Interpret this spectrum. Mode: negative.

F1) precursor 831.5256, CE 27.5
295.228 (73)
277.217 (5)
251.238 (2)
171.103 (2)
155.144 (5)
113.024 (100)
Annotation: Not annotated.

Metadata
Species named by the depositors: Coptis chinensis
Mass spectrometer: Q Exactive
Data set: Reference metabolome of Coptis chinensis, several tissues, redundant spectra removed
